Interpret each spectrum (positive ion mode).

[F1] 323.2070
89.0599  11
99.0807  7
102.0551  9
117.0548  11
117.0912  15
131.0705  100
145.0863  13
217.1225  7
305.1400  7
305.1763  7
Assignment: Composition C15H31O7+; not identified further. This ion alone may not settle the call. RT = 360 s

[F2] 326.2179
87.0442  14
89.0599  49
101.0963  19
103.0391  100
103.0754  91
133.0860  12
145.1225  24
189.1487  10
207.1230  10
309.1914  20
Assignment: Assigned ions: 145.1225 C8H17O2+, 103.0754 C5H11O2+, 103.0391 C4H7O3+, 89.0599 C4H9O2+. Likely formula C14H28O7 ([M+NH4]+, ion C14H32NO7+). RT = 362 s.
Candidates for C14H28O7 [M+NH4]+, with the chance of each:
  2-[2-[2-[2-(2-butoxyethoxy)ethoxy]ethoxy]ethoxy]acetic acid, CCCCOCCOCCOCCOCCOCC(=O)O: 46%
  other: 54%

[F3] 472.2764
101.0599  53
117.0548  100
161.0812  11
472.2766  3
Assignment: Likely formula C20H38O11 ([M+NH4]+, ion C20H42NO11+). RT = 365 s.
Candidates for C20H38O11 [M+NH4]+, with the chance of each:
  CCOC(=O)CCOCCOCCOCCOCCOCCOCCOCC(=O)OC: 12%
  COC(=O)COCCOCCOCCOCCOCCOCCOCCOCC(C)=O (in silico): 5%
  COC(=O)CCCOCCOCCOCCOCCOCCOCCOCC(=O)OC (in silico): 3%
  other: 80%

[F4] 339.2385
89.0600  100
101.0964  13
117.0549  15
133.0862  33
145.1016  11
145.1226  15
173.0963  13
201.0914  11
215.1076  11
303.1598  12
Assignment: Likely formula C16H34O7 ([M+H]+, ion C16H35O7+). Likely class: Organooxygen compounds. RT = 365 s.
Candidates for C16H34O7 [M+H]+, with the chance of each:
  CCCCOCCOCCOCCOCCOCCOCCO: 20%
  other: 80%

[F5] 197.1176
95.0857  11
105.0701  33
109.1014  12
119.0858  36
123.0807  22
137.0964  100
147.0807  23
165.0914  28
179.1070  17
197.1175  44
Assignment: Fragment formulas: 137.0964 C9H13O+, 119.0858 C9H11+, 105.0701 C8H9+. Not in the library, but it fragments like Methyl jasmonate (CCC=CCC1C(=O)CCC1CC(=O)OC) offset by -28.0313 = -C2H4. That gives C11H16O3 ([M+H]+). The link is tentative. RT = 367 s

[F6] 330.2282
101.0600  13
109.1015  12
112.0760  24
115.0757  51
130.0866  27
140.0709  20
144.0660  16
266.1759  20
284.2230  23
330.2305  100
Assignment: No annotation. RT = 367 s

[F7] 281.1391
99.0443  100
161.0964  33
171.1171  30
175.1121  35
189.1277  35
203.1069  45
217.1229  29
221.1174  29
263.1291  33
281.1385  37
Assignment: Composition C15H21O5+; not identified further. RT = 369 s

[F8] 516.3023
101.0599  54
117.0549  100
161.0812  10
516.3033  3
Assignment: Peaks explained: 161.0812 C7H13O4+, 117.0549 C5H9O3+, 101.0599 C5H9O2+. Likely formula C22H42O12 ([M+NH4]+, ion C22H46NO12+). Likely class: Carboxylic acids and derivatives. RT = 373 s.
Candidates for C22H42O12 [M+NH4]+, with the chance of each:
  CCOC(=O)CCOCCOCCOCCOCCOCCOCCOCCOCC(=O)OC: 6%
  COC(=O)COCCOCCOCCOCCOCCOCCOCCOCCOCC(C)=O (in silico): 5%
  COC(=O)CCCOCCOCCOCCOCCOCCOCCOCCOCC(=O)OC (in silico): 3%
  other: 86%

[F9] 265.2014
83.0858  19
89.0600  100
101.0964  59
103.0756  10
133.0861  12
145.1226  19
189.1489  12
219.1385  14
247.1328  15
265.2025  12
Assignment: Likely formula C13H28O5 ([M+H]+, ion C13H29O5+). Likely class: Organooxygen compounds. RT = 374 s

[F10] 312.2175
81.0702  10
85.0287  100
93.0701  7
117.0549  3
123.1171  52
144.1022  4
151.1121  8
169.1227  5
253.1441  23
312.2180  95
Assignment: Peaks explained: 123.1171 C9H15+, 85.0287 C4H5O2+. acylcarnitine; CAR 10:2; C17H29NO4; [M+H]+. Double-bond position and branching are not determined. RT = 375 s

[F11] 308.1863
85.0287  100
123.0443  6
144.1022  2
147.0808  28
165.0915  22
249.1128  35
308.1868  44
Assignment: Composition C17H26NO4+; not identified further. RT = 376 s

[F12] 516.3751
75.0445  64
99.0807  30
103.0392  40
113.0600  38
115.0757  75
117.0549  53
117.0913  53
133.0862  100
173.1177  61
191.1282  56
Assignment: Peaks explained: 115.0757 C6H11O2+, 75.0445 C3H7O2+. Likely formula C24H50O10 ([M+NH4]+, ion C24H54NO10+). RT = 378 s

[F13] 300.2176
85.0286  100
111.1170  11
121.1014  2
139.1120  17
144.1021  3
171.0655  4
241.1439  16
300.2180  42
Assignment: Main product ions: 241.1439 C13H21O4+, 139.1120 C9H15O+, 85.0286 C4H5O2+. CAR 9:1, C16H29NO4, [M+H]+; acylcarnitine by its class-specific fragments. The chain is known only by its carbons and double bonds. RT = 380 s

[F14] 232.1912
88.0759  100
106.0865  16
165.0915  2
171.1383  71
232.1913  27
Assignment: Composition C12H26NO3+; not identified further. Likely class: Fatty Acyls. RT = 380 s

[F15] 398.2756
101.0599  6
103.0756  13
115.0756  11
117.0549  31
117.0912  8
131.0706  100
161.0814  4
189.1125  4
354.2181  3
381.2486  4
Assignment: Likely formula C18H36O8 ([M+NH4]+, ion C18H40NO8+). RT = 380 s

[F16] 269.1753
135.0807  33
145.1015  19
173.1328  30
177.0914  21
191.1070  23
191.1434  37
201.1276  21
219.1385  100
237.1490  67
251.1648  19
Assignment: Fragment formulas: 237.1490 C14H21O3+, 219.1385 C14H19O2+, 191.1434 C13H19O+, 135.0807 C9H11O+. Likely formula C15H24O4 ([M+H]+, ion C15H25O4+). RT = 380 s

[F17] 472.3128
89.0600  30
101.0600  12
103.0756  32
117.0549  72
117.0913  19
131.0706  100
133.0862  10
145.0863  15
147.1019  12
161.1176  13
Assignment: Peaks explained: 131.0706 C6H11O3+, 117.0549 C5H9O3+, 103.0756 C5H11O2+, 89.0600 C4H9O2+. Likely formula C21H42O10 ([M+NH4]+, ion C21H46NO10+). Likely class: Carboxylic acids and derivatives. RT = 381 s.
Candidates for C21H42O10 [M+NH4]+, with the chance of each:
  COC(=O)CCOCCOCCOCCOCCOCCOCCOCCOC(C)C: 25%
  CCOCCOCCOCCOCCOCCOCCOCCOCCC(=O)OCC: 12%
  CCCOCCOCCOCCOCCOCCOCCOCCOCCC(=O)OC: 3%
  other: 60%

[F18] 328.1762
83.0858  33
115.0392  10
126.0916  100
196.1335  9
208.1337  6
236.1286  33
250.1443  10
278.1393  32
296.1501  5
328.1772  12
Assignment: Composition C16H26NO6+; not identified further. RT = 383 s

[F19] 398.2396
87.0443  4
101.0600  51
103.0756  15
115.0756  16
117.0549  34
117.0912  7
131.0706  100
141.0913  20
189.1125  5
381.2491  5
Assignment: Likely formula C17H32O9 ([M+NH4]+, ion C17H36NO9+). Likely class: Carboxylic acids and derivatives. RT = 383 s

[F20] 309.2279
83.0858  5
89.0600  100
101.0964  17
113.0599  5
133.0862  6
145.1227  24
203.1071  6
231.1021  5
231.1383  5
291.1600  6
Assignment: Peaks explained: 145.1227 C8H17O2+, 113.0599 C6H9O2+, 101.0964 C6H13O+, 89.0600 C4H9O2+, 83.0858 C6H11+. Likely formula C15H32O6 ([M+H]+, ion C15H33O6+). Likely class: Organooxygen compounds. RT = 385 s

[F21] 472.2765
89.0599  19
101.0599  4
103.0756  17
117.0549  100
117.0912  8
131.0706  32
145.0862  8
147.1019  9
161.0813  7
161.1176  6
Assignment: Likely formula C20H38O11 ([M+NH4]+, ion C20H42NO11+). Likely class: Carboxylic acids and derivatives. RT = 385 s.
Candidates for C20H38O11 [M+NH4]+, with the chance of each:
  CCOC(=O)CCOCCOCCOCCOCCOCCOCCOCC(=O)OC: 17%
  COC(=O)CCOCCOCCOCCOCCOCCOCCOCCC(=O)OC: 16%
  CCOC(=O)COCCOCCOCCOCCOCCOCCOCC(=O)OCC: 9%
  other: 58%

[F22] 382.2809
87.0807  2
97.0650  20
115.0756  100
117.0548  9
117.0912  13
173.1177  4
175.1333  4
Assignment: Assigned ions: 115.0756 C6H11O2+, 97.0650 C6H9O+. Likely formula C18H36O7 ([M+NH4]+, ion C18H40NO7+). Likely class: Organooxygen compounds. RT = 385 s.
Candidates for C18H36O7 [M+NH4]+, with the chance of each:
  CC(O)COC(C)COC(C)COC(C)COC(C)COCC1CO1 (in silico): 7%
  CC(O)COC(C)COCC(C)OCC(C)OCC1COC(C)(C)O1: 4%
  CC(=O)COCC(C)OCC(C)OCC(C)OCC(C)OCC(C)O (in silico): 3%
  other: 86%

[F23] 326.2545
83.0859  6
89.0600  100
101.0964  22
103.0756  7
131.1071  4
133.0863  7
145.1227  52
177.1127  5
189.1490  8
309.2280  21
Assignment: Likely formula C15H32O6 ([M+NH4]+, ion C15H36NO6+). Likely class: Organooxygen compounds. RT = 386 s.
Candidates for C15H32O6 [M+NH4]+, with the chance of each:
  CCCCOCCOCCOCCOCCOCCCO (in silico): 9%
  CCCCOCCOCCOCCOCCOCC(C)O (in silico): 3%
  other: 88%

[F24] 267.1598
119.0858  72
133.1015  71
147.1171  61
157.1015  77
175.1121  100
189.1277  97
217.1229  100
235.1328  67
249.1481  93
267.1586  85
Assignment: Peaks explained: 249.1481 C15H21O3+, 217.1229 C14H17O2+, 189.1277 C13H17O+, 175.1121 C12H15O+. Composition C15H23O4+; not identified further. RT = 387 s

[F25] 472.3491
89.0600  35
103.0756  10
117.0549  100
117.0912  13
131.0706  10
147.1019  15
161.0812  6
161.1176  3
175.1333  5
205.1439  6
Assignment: Likely formula C22H46O9 ([M+NH4]+, ion C22H50NO9+). Likely class: Organooxygen compounds. RT = 389 s

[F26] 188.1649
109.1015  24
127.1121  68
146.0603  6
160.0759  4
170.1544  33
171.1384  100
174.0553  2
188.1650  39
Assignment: Composition C10H22NO2+; not identified further. RT = 389 s

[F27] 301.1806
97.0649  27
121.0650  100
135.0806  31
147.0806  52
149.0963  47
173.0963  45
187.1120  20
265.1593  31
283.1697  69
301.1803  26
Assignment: Likely formula C19H24O3 ([M+H]+, ion C19H25O3+). RT = 389 s.
Candidates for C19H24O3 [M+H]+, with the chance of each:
  CC12C=CC(=O)C=C1CCC1C2C(O)CC2(C)C(=O)CCC12: 15%
  CC12C=CC(=O)CC1=CC(O)C1C2CCC2(C)C(=O)CCC12: 4%
  CC12C=CC(=O)C=C1CCC1C2CC(O)C2(C)C(=O)CCC12: 3%
  14-Hydroxyandrosta-1,4-diene-3,17-dione, CC12C=CC(=O)C=C1CCC1C2CCC2(C)C(=O)CCC12O: 3%
  other: 75%

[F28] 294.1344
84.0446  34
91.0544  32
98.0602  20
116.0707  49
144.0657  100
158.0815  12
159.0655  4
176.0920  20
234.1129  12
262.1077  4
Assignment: Composition C15H20NO5+; not identified further. Likely class: Carboxylic acids and derivatives. RT = 390 s

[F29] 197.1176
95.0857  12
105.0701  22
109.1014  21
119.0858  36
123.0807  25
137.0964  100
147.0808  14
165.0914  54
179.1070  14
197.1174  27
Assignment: Level 3: related to the [M+H]+ ion of Methyl jasmonate, CCC=CCC1C(=O)CCC1CC(=O)OC, with -C2H4 (-28.0313 Da). Likely C11H16O3, observed as [M+H]+. The formula is firmer than the structure. RT = 390 s

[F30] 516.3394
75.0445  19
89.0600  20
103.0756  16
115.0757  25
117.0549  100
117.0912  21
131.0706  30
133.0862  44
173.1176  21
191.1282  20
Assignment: Likely formula C23H46O11 ([M+NH4]+, ion C23H50NO11+). RT = 391 s

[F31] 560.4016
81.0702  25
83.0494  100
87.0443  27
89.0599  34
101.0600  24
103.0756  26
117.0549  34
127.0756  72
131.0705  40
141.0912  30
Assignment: Main product ions: 131.0705 C6H11O3+, 127.0756 C7H11O2+, 89.0599 C4H9O2+, 83.0494 C5H7O+. Likely formula C26H54O11 ([M+NH4]+, ion C26H58NO11+). RT = 392 s

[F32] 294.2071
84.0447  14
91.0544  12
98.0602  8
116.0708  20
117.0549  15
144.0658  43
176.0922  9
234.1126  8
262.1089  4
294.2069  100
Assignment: Composition C17H28NO3+; not identified further. RT = 394 s

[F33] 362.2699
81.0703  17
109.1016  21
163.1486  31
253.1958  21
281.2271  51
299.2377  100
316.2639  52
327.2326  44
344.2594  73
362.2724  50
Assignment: Not annotated. RT = 394 s

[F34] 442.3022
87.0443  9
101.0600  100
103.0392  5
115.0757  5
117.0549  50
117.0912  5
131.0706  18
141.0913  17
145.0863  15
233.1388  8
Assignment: Likely formula C20H40O9 ([M+NH4]+, ion C20H44NO9+). RT = 394 s

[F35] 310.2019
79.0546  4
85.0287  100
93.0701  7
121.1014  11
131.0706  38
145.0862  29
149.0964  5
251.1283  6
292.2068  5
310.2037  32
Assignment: Level 3: CAR 10:3 | C17H27NO4 | [M+H]+. RT = 396 s

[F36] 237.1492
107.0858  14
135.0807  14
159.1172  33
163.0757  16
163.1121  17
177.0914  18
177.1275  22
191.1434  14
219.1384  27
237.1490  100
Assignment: Likely formula C14H20O3 ([M+H]+, ion C14H21O3+). RT = 399 s

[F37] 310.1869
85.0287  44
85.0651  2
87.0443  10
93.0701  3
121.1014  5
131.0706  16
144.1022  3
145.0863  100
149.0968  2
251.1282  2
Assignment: Likely formula C13H24O7 ([M+NH4]+, ion C13H28NO7+). RT = 403 s.
Candidates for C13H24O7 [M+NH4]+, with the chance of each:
  COC1CC(OC2C(O)CC(O)OC2C)OC(C)C1O: 23%
  COC1CC(O)OC(C)C1OC1CC(O)C(O)C(C)O1 (in silico): 4%
  COC1CC(O)C(OC2CC(O)C(O)C(C)O2)C(C)O1 (in silico): 3%
  other: 70%

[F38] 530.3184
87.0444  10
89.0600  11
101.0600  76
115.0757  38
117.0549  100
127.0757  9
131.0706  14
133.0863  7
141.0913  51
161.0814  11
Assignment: Peaks explained: 161.0814 C7H13O4+, 141.0913 C8H13O2+, 131.0706 C6H11O3+, 117.0549 C5H9O3+, 115.0757 C6H11O2+, 101.0600 C5H9O2+. Likely formula C23H44O12 ([M+NH4]+, ion C23H48NO12+). RT = 404 s.
Candidates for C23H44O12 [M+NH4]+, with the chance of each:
  C=COCCOCCOCCOCCOCCOCCOCCOCCOCCOCC(=O)OC: 17%
  other: 83%

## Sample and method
Source given for the study: environmental samples
MS platform: Q Exactive
Study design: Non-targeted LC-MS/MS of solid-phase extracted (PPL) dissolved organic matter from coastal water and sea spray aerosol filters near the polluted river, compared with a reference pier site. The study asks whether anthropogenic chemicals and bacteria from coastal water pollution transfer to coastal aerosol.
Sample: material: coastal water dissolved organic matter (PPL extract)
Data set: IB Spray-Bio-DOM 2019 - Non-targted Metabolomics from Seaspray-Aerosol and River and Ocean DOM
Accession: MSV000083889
